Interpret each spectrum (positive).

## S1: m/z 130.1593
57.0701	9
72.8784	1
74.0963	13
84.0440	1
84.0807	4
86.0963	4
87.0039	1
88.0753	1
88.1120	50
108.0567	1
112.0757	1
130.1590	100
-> Composition C8H20N+; not identified further. Confidence 1.00. Retention time: 274 s.
Annotated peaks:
130.1590 C8H20N+ (precursor)
88.1120 C5H14N+ loss of C3H6
86.0963 C5H12N+ loss of C3H8
74.0963 C4H12N+ loss of C4H8
57.0701 C4H9+ loss of C4H11N

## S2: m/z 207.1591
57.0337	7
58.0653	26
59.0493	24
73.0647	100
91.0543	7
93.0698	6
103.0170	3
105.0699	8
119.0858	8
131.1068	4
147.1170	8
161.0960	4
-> C10H23O4+; most likely C10H22O4 as [M+H]+. No structure assigned. Class: Organooxygen compounds. Confidence 0.95. Retention time: 274 s.
Candidates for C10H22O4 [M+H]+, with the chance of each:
COCC(C)OCC(C)OCC(C)O 44%
2-[2-(2-methoxypropoxy)propoxy]propan-1-ol, COC(C)COC(C)COC(C)CO 4%
something else 52%
Annotated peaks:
119.0858 C9H11+ loss of CH12O4
105.0699 C8H9+ loss of C2H14O4
93.0698 C7H9+ loss of C3H14O4
91.0543 C7H7+ loss of C3H16O4
73.0647 C4H9O+ loss of C6H14O3
59.0493 C3H7O+ loss of C7H16O3
57.0337 C3H5O+ loss of C7H18O3

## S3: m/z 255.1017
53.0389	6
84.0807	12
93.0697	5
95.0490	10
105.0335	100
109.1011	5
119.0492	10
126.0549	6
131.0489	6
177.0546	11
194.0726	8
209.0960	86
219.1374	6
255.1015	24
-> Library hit: Ketoprofen; C16H14O3; [M+H]+; CC(C(=O)O)c1cccc(C(=O)c2ccccc2)c1. Retention time: 274 s.
Annotated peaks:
255.1015 C16H15O3+ (precursor)
209.0960 C15H13O+ loss of CH2O2
177.0546 C10H9O3+ loss of C6H6
131.0489 C9H7O+ loss of C7H8O2
105.0335 C7H5O+ benzoyl
95.0490 C6H7O+ loss of C10H8O2
93.0697 C7H9+ loss of C9H6O3
53.0389 C4H5+

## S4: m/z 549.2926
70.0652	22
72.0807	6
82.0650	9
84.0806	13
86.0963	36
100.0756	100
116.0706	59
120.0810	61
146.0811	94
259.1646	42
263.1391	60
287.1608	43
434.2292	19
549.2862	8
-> C27H41N4O8+; most likely C27H40N4O8 as [M+H]+. No structure assigned. Confidence 0.98. Retention time: 275 s.
Annotated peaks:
549.2862 C27H41N4O8+ (precursor)
434.2292 C22H32N3O6+ loss of C5H9NO2
287.1608 C13H23N2O5+
263.1391 C14H19N2O3+
259.1646 C12H23N2O4+
146.0811 C6H12NO3+
120.0810 C8H10N+
116.0706 C5H10NO2+
100.0756 C5H10NO+
86.0963 C5H12N+
84.0806 C5H10N+
82.0650 C5H8N+
72.0807 C4H10N+
70.0652 C4H8N+

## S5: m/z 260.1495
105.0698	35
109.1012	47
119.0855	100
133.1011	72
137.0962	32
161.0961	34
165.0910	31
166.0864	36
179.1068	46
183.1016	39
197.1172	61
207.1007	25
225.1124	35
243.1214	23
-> Composition C12H22NO5+; not identified further. Confidence 1.00. Retention time: 275 s.
Annotated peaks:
225.1124 C12H17O4+ loss of H2O + NH3
207.1007 C12H15O3+ loss of 2 H2O + NH3
197.1172 C11H17O3+ loss of CH5NO2
183.1016 C10H15O3+ loss of C2H7NO2
179.1068 C11H15O2+ loss of CH7NO3
166.0864 C9H12NO2+ loss of C3H10O3
165.0910 C10H13O2+ loss of C2H9NO3
161.0961 C11H13O+ loss of CH9NO4
137.0962 C9H13O+ loss of C3H9NO4
133.1011 C10H13+ loss of C2H9NO5
119.0855 C9H11+ loss of C3H11NO5
109.1012 C8H13+ loss of C4H9NO5
105.0698 C8H9+ loss of C4H13NO5

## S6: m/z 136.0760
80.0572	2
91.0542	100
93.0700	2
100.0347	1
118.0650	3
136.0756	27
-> Composition C8H10NO+; not identified further. Confidence 1.00. Retention time: 276 s.
Annotated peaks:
136.0756 C8H10NO+ (precursor)
91.0542 C7H7+ loss of CH3NO

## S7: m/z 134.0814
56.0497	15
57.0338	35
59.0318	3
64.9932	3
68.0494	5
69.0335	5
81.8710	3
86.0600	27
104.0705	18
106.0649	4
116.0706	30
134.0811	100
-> C5H12NO3+; most likely C5H11NO3 as [M+H]+. No structure assigned. Confidence 0.94. Retention time: 276 s.
Candidates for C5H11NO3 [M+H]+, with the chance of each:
[4-(hydroxymethyl)-1,3-oxazolidin-4-yl]methanol, OCC1(CO)COCN1 30%
6-amino-1,3-dioxepan-5-ol, NC1COCOCC1O 5%
something else 65%
Annotated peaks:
134.0811 C5H12NO3+ (precursor)
116.0706 C5H10NO2+ loss of H2O
104.0705 C4H10NO2+ loss of CH2O
86.0600 C4H8NO+ loss of CH4O2
69.0335 C4H5O+ loss of CH7NO2
68.0494 C4H6N+ loss of CH6O3
57.0338 C3H5O+ loss of C2H7NO2
56.0497 C3H6N+ loss of C2H6O3

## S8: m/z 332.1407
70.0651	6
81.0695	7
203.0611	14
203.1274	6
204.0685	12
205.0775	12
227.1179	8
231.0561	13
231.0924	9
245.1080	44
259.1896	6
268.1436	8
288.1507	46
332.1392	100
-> C17H19FN3O3+; most likely C17H18FN3O3 as [M+H]+. No structure assigned. Confidence 0.99. Retention time: 277 s.
Annotated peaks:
332.1392 C17H19FN3O3+ (precursor)
288.1507 C16H19FN3O+ loss of CO2
268.1436 C16H18N3O+ loss of CHFO2
231.0561 C12H8FN2O2+ loss of C5H11NO
205.0775 C11H10FN2O+ loss of C6H9NO2
81.0695 C6H9+
70.0651 C4H8N+

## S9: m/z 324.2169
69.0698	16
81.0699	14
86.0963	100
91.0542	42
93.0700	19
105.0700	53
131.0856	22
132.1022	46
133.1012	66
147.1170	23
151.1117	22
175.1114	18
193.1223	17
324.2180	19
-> [M+H]+ of C18H29NO4. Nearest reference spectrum JA-L-Ile, CCC=CCC1C(=O)CCC1CC(=O)NC(C(=O)O)C(C)CC; the fit is partial, so an isomer is as likely. Retention time: 278 s.
Annotated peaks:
324.2180 C18H30NO4+ (precursor)
193.1223 C12H17O2+ loss of C6H13NO2
175.1114 C12H15O+ loss of C6H15NO3
151.1117 C10H15O+ loss of C8H15NO3
147.1170 C11H15+ loss of C7H15NO4
133.1012 C10H13+ loss of C8H17NO4
132.1022 C6H14NO2+ loss of C12H16O2
131.0856 C10H11+ loss of C8H19NO4
105.0700 C8H9+
93.0700 C7H9+
91.0542 C7H7+
86.0963 C5H12N+
81.0699 C6H9+
69.0698 C5H9+

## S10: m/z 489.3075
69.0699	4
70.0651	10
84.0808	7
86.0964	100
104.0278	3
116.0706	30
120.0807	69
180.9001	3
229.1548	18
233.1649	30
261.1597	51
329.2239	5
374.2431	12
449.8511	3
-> C26H41N4O5+; most likely C26H40N4O5 as [M+H]+. No structure assigned. Confidence 1.00. Retention time: 279 s.
Candidates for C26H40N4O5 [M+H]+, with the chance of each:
CCC(C)C(N)C(=O)NC(Cc1ccccc1)C(=O)NC(C(=O)N1CCCC1C(=O)O)C(C)CC (in silico) 9%
CCC(C)C(N)C(=O)NC(Cc1ccccc1)C(=O)NC(CC(C)C)C(=O)N1CCCC1C(=O)O (in silico) 3%
CCC(C)C(NC(=O)C(Cc1ccccc1)NC(=O)C(N)CC(C)C)C(=O)N1CCCC1C(=O)O (in silico) 3%
something else 85%
Annotated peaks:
374.2431 C21H32N3O3+ loss of C5H9NO2
261.1597 C15H21N2O2+
233.1649 C14H21N2O+
229.1548 C11H21N2O3+
120.0807 C8H10N+
116.0706 C5H10NO2+
86.0964 C5H12N+
84.0808 C5H10N+
70.0651 C4H8N+

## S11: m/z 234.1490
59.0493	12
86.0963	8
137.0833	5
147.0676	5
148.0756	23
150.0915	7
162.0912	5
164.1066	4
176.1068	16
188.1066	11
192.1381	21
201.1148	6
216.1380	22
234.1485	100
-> Composition C14H20NO2+; not identified further. Confidence 0.97. Retention time: 279 s.
Annotated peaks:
234.1485 C14H20NO2+ (precursor)
216.1380 C14H18NO+ loss of H2O
201.1148 C13H15NO+•
192.1381 C12H18NO+ loss of C2H2O
188.1066 C12H14NO+ loss of C2H6O
176.1068 C11H14NO+ loss of C3H6O
164.1066 C10H14NO+ loss of C4H6O
162.0912 C10H12NO+ loss of C4H8O
150.0915 C9H12NO+ loss of C5H8O
148.0756 C9H10NO+ loss of C5H10O
147.0676 C9H9NO+•
137.0833 C8H11NO+•
86.0963 C5H12N+ loss of C9H8O2
59.0493 C3H7O+ loss of C11H13NO

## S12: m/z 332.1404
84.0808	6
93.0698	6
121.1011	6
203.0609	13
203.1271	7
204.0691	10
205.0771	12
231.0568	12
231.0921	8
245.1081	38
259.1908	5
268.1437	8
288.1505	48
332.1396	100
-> C17H19FN3O3+; most likely C17H18FN3O3 as [M+H]+. No structure assigned. Confidence 1.00. Retention time: 282 s.
Annotated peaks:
332.1396 C17H19FN3O3+ (precursor)
288.1505 C16H19FN3O+ loss of CO2
268.1437 C16H18N3O+ loss of CHFO2
231.0568 C12H8FN2O2+ loss of C5H11NO
205.0771 C11H10FN2O+ loss of C6H9NO2
121.1011 C9H13+
93.0698 C7H9+
84.0808 C5H10N+

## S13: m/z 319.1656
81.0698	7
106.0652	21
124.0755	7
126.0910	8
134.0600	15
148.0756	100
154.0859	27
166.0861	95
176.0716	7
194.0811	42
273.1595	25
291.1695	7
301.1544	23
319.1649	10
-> C17H23N2O4+; most likely C17H22N2O4 as [M+H]+. No structure assigned. Confidence 0.84. Retention time: 282 s.
Annotated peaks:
319.1649 C17H23N2O4+ (precursor)
301.1544 C17H21N2O3+ loss of H2O
291.1695 C16H23N2O3+ loss of CO
273.1595 C16H21N2O2+ loss of CH2O2
194.0811 C10H12NO3+ loss of C7H11NO
166.0861 C9H12NO2+ loss of C8H11NO2
154.0859 C8H12NO2+ loss of C9H11NO2
148.0756 C9H10NO+ loss of C8H13NO3
134.0600 C8H8NO+ loss of C9H15NO3
126.0910 C7H12NO+ loss of C10H11NO3
124.0755 C7H10NO+ loss of C10H13NO3
106.0652 C7H8N+
81.0698 C6H9+

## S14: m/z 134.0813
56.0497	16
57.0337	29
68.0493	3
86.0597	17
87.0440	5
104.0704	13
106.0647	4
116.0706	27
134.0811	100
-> C5H12NO3+; most likely C5H11NO3 as [M+H]+. No structure assigned. Confidence 0.95. Retention time: 282 s.
Candidates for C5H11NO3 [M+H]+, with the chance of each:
[4-(hydroxymethyl)-1,3-oxazolidin-4-yl]methanol, OCC1(CO)COCN1 30%
6-amino-1,3-dioxepan-5-ol, NC1COCOCC1O 5%
something else 65%
Annotated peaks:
134.0811 C5H12NO3+ (precursor)
116.0706 C5H10NO2+ loss of H2O
104.0704 C4H10NO2+ loss of CH2O
87.0440 C4H7O2+ loss of CH5NO
86.0597 C4H8NO+ loss of CH4O2
68.0493 C4H6N+ loss of CH6O3
57.0337 C3H5O+ loss of C2H7NO2
56.0497 C3H6N+ loss of C2H6O3

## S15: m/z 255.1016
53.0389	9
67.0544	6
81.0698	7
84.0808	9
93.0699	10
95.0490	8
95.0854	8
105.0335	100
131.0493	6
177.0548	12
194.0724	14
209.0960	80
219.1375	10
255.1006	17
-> Formula C16H14O3, ion [M+H]+. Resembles Ketoprofen (CC(C(=O)O)c1cccc(C(=O)c2ccccc2)c1) but not peak for peak; possibly an isomer. Retention time: 283 s.
Annotated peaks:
255.1006 C16H15O3+ (precursor)
209.0960 C15H13O+ loss of CH2O2
194.0724 C14H10O+•
177.0548 C10H9O3+ loss of C6H6
131.0493 C9H7O+ loss of C7H8O2
105.0335 C7H5O+ loss of C9H10O2
95.0490 C6H7O+ loss of C10H8O2
93.0699 C7H9+ loss of C9H6O3
53.0389 C4H5+

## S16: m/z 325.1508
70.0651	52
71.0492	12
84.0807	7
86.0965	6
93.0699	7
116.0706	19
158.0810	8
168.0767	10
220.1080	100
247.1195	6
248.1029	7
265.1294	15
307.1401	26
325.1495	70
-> C14H21N4O5+; most likely C14H20N4O5 as [M+H]+. No structure assigned. Class: Carboxylic acids and derivatives. Confidence 0.97. Retention time: 283 s.
Annotated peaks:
325.1495 C14H21N4O5+ (precursor)
307.1401 C14H19N4O4+ loss of H2O
265.1294 C12H17N4O3+ loss of C2H4O2
248.1029 C12H14N3O3+ loss of C2H7NO2
247.1195 C12H15N4O2+ loss of C2H6O3
220.1080 C11H14N3O2+ loss of C3H7NO3
168.0767 C7H10N3O2+ loss of C7H11NO3
158.0810 C7H12NO3+ loss of C7H9N3O2
116.0706 C5H10NO2+
93.0699 C7H9+
86.0965 C5H12N+
84.0807 C5H10N+
71.0492 C4H7O+
70.0651 C4H8N+

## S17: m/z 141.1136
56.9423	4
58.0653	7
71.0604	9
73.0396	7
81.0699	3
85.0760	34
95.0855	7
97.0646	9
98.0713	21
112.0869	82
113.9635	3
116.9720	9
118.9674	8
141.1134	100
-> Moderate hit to Methenamine, C1N2CN3CN1CN(C2)C3; C6H12N4 as [M+H]+. The formula is firmer than the structure. Retention time: 284 s.
Annotated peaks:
141.1134 C6H13N4+ (precursor)
112.0869 C5H10N3+ loss of CH3N
98.0713 C4H8N3+ loss of C2H5N
85.0760 C4H9N2+ loss of C2H4N2
71.0604 C3H7N2+ loss of C3H6N2
58.0653 C3H8N+ loss of C3H5N3

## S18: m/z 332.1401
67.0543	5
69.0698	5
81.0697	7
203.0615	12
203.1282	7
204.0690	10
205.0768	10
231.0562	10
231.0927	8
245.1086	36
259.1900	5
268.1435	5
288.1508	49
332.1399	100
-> C17H19FN3O3+; most likely C17H18FN3O3 as [M+H]+. No structure assigned. Class: Quinolines and derivatives. Confidence 0.99. Retention time: 285 s.
Annotated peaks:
332.1399 C17H19FN3O3+ (precursor)
288.1508 C16H19FN3O+ loss of CO2
268.1435 C16H18N3O+ loss of CHFO2
245.1086 C14H14FN2O+ loss of C3H5NO2
231.0562 C12H8FN2O2+ loss of C5H11NO
203.0615 C11H8FN2O+ loss of C6H11NO2
81.0697 C6H9+
69.0698 C5H9+
67.0543 C5H7+

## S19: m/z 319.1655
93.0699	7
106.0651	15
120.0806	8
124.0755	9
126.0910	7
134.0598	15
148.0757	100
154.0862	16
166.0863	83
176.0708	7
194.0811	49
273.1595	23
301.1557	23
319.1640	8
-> C17H23N2O4+; most likely C17H22N2O4 as [M+H]+. No structure assigned. Confidence 0.91. Retention time: 286 s.
Annotated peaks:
319.1640 C17H23N2O4+ (precursor)
301.1557 C17H21N2O3+ loss of H2O
273.1595 C16H21N2O2+ loss of CH2O2
194.0811 C10H12NO3+ loss of C7H11NO
176.0708 C10H10NO2+ loss of C7H13NO2
166.0863 C9H12NO2+ loss of C8H11NO2
154.0862 C8H12NO2+ loss of C9H11NO2
148.0757 C9H10NO+ loss of C8H13NO3
134.0598 C8H8NO+ loss of C9H15NO3
126.0910 C7H12NO+ loss of C10H11NO3
124.0755 C7H10NO+ loss of C10H13NO3
120.0806 C8H10N+ loss of C9H13NO4
106.0651 C7H8N+
93.0699 C7H9+

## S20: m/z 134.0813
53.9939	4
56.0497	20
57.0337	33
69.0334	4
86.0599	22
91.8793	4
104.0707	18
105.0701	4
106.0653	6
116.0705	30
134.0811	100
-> C5H12NO3+; most likely C5H11NO3 as [M+H]+. No structure assigned. Confidence 0.94. Retention time: 286 s.
Candidates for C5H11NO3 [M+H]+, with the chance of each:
[4-(hydroxymethyl)-1,3-oxazolidin-4-yl]methanol, OCC1(CO)COCN1 30%
6-amino-1,3-dioxepan-5-ol, NC1COCOCC1O 5%
something else 65%
Annotated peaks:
134.0811 C5H12NO3+ (precursor)
116.0705 C5H10NO2+ loss of H2O
104.0707 C4H10NO2+ loss of CH2O
86.0599 C4H8NO+ loss of CH4O2
69.0334 C4H5O+ loss of CH7NO2
57.0337 C3H5O+ loss of C2H7NO2
56.0497 C3H6N+ loss of C2H6O3

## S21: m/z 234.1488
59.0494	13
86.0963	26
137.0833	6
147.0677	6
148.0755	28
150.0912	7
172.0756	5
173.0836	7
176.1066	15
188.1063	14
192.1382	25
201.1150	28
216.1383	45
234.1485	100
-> Composition C14H20NO2+; not identified further. Confidence 0.93. Retention time: 287 s.
Annotated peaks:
234.1485 C14H20NO2+ (precursor)
216.1383 C14H18NO+ loss of H2O
201.1150 C13H15NO+•
192.1382 C12H18NO+ loss of C2H2O
188.1063 C12H14NO+ loss of C2H6O
176.1066 C11H14NO+ loss of C3H6O
173.0836 C11H11NO+•
172.0756 C11H10NO+ loss of C3H10O
150.0912 C9H12NO+ loss of C5H8O
148.0755 C9H10NO+ loss of C5H10O
147.0677 C9H9NO+•
137.0833 C8H11NO+•
86.0963 C5H12N+ loss of C9H8O2
59.0494 C3H7O+ loss of C11H13NO

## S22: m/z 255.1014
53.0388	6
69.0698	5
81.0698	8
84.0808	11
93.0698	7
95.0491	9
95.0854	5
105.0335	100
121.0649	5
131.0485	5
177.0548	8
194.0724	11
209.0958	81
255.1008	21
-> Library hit: Ketoprofen; C16H14O3; [M+H]+; CC(C(=O)O)c1cccc(C(=O)c2ccccc2)c1. Retention time: 288 s.
Annotated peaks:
255.1008 C16H15O3+ (precursor)
209.0958 C15H13O+ loss of CH2O2
194.0724 C14H10O+•
177.0548 C10H9O3+ loss of C6H6
131.0485 C9H7O+ loss of C7H8O2
121.0649 C8H9O+ loss of C8H6O2
105.0335 C7H5O+ benzoyl
95.0491 C6H7O+ loss of C10H8O2
93.0698 C7H9+ loss of C9H6O3
53.0388 C4H5+

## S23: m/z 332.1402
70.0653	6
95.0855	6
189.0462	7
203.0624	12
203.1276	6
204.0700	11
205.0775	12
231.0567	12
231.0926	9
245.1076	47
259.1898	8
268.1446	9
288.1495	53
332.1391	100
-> C17H19FN3O3+; most likely C17H18FN3O3 as [M+H]+. No structure assigned. Confidence 0.96. Retention time: 289 s.
Annotated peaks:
332.1391 C17H19FN3O3+ (precursor)
288.1495 C16H19FN3O+ loss of CO2
231.0567 C12H8FN2O2+ loss of C5H11NO
205.0775 C11H10FN2O+ loss of C6H9NO2
204.0700 C11H9FN2O+•
203.0624 C11H8FN2O+ loss of C6H11NO2
189.0462 C10H6FN2O+ loss of C7H13NO2
95.0855 C7H11+
70.0653 C4H8N+

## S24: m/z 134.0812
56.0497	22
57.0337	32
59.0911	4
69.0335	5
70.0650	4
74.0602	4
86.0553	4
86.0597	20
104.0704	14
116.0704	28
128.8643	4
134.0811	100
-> C5H12NO3+; most likely C5H11NO3 as [M+H]+. No structure assigned. Confidence 0.87. Retention time: 290 s.
Candidates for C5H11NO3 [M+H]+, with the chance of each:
[4-(hydroxymethyl)-1,3-oxazolidin-4-yl]methanol, OCC1(CO)COCN1 14%
something else 86%
Annotated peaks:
134.0811 C5H12NO3+ (precursor)
116.0704 C5H10NO2+ loss of H2O
104.0704 C4H10NO2+ loss of CH2O
86.0597 C4H8NO+ loss of CH4O2
74.0602 C3H8NO+ loss of C2H4O2
70.0650 C4H8N+ loss of CH2O2 + H2O
69.0335 C4H5O+ loss of CH7NO2
57.0337 C3H5O+ loss of C2H7NO2
56.0497 C3H6N+ loss of C2H6O3

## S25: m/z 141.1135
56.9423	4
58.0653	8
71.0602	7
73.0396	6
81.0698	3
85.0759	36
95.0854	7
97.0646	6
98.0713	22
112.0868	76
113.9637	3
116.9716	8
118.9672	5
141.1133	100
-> C6H12N4, [M+H]+: Methenamine or an isomer (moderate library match). C1N2CN3CN1CN(C2)C3. Retention time: 290 s.
Annotated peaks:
141.1133 C6H13N4+ (precursor)
112.0868 C5H10N3+ loss of CH3N
98.0713 C4H8N3+ loss of C2H5N
85.0759 C4H9N2+ loss of C2H4N2
71.0602 C3H7N2+ loss of C3H6N2
58.0653 C3H8N+ loss of C3H5N3

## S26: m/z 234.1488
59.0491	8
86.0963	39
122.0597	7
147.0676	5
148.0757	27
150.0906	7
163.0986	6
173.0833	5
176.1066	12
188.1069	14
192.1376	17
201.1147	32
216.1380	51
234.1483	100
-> Composition C14H20NO2+; not identified further. Confidence 0.93. Retention time: 290 s.
Annotated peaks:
234.1483 C14H20NO2+ (precursor)
216.1380 C14H18NO+ loss of H2O
201.1147 C13H15NO+•
192.1376 C12H18NO+ loss of C2H2O
188.1069 C12H14NO+ loss of C2H6O
176.1066 C11H14NO+ loss of C3H6O
173.0833 C11H11NO+•
163.0986 C10H13NO+•
150.0906 C9H12NO+ loss of C5H8O
148.0757 C9H10NO+ loss of C5H10O
122.0597 C7H8NO+ loss of C7H12O
86.0963 C5H12N+ loss of C9H8O2
59.0491 C3H7O+ loss of C11H13NO

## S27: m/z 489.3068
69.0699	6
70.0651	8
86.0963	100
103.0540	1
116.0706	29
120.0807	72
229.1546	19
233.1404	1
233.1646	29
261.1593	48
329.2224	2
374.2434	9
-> C26H41N4O5+; most likely C26H40N4O5 as [M+H]+. No structure assigned. Class: Polypeptides. Confidence 1.00. Retention time: 292 s.
Candidates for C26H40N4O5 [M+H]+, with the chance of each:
CCC(C)C(N)C(=O)NC(Cc1ccccc1)C(=O)NC(C(=O)N1CCCC1C(=O)O)C(C)CC (in silico) 9%
CCC(C)C(N)C(=O)NC(Cc1ccccc1)C(=O)NC(CC(C)C)C(=O)N1CCCC1C(=O)O (in silico) 3%
CCC(C)C(NC(=O)C(Cc1ccccc1)NC(=O)C(N)CC(C)C)C(=O)N1CCCC1C(=O)O (in silico) 3%
something else 85%
Annotated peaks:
374.2434 C21H32N3O3+ loss of C5H9NO2
261.1593 C15H21N2O2+
233.1646 C14H21N2O+
229.1546 C11H21N2O3+
120.0807 C8H10N+
116.0706 C5H10NO2+
86.0963 C5H12N+
70.0651 C4H8N+
69.0699 C5H9+

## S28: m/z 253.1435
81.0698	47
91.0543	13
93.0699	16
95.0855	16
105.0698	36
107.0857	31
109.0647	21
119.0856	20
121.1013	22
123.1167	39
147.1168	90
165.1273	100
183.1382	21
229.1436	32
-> Composition C14H21O4+; not identified further. Confidence 0.99. Retention time: 293 s.
Annotated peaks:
183.1382 C11H19O2+ loss of C3H2O2
165.1273 C11H17O+ loss of C3H4O3
147.1168 C11H15+ loss of C3H6O4
123.1167 C9H15+ loss of C5H6O4
121.1013 C9H13+ loss of C5H8O4
119.0856 C9H11+ loss of C5H10O4
109.0647 C7H9O+ loss of C7H12O3
107.0857 C8H11+ loss of C6H10O4
105.0698 C8H9+ loss of C6H12O4
95.0855 C7H11+ loss of C7H10O4
93.0699 C7H9+ loss of C7H12O4
91.0543 C7H7+ loss of C7H14O4
81.0698 C6H9+ loss of C8H12O4

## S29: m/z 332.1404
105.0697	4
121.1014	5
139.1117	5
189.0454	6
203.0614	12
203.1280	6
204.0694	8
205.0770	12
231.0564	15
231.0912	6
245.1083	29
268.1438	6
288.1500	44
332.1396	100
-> C17H19FN3O3+; most likely C17H18FN3O3 as [M+H]+. No structure assigned. Class: Quinolines and derivatives. Confidence 0.98. Retention time: 294 s.
Annotated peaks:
332.1396 C17H19FN3O3+ (precursor)
288.1500 C16H19FN3O+ loss of CO2
268.1438 C16H18N3O+ loss of CHFO2
231.0912 C16H11N2+ loss of CH8FNO3
231.0564 C12H8FN2O2+ loss of C5H11NO
205.0770 C11H10FN2O+ loss of C6H9NO2
204.0694 C11H9FN2O+•
203.0614 C11H8FN2O+ loss of C6H11NO2
189.0454 C10H6FN2O+ loss of C7H13NO2
139.1117 C9H15O+ loss of C8H4FN3O2
105.0697 C8H9+

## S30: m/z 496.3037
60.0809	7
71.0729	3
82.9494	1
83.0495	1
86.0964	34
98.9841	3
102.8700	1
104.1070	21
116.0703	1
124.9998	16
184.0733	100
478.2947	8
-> [M+H]+ of PC 15:0, C23H46NO8P. Confidence 0.95. Retention time: 295 s.
Annotated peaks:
478.2947 C23H45NO7P+ loss of H2O
184.0733 C5H15NO4P+
124.9998 C2H6O4P+
104.1070 C5H14NO+
86.0964 C5H12N+
60.0809 C3H10N+

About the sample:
Sample origin: Mus musculus
MS platform: Q Exactive
Sample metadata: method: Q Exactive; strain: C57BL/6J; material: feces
Project: Hyperglycemic Gut Antibiotic Resilience
Tags: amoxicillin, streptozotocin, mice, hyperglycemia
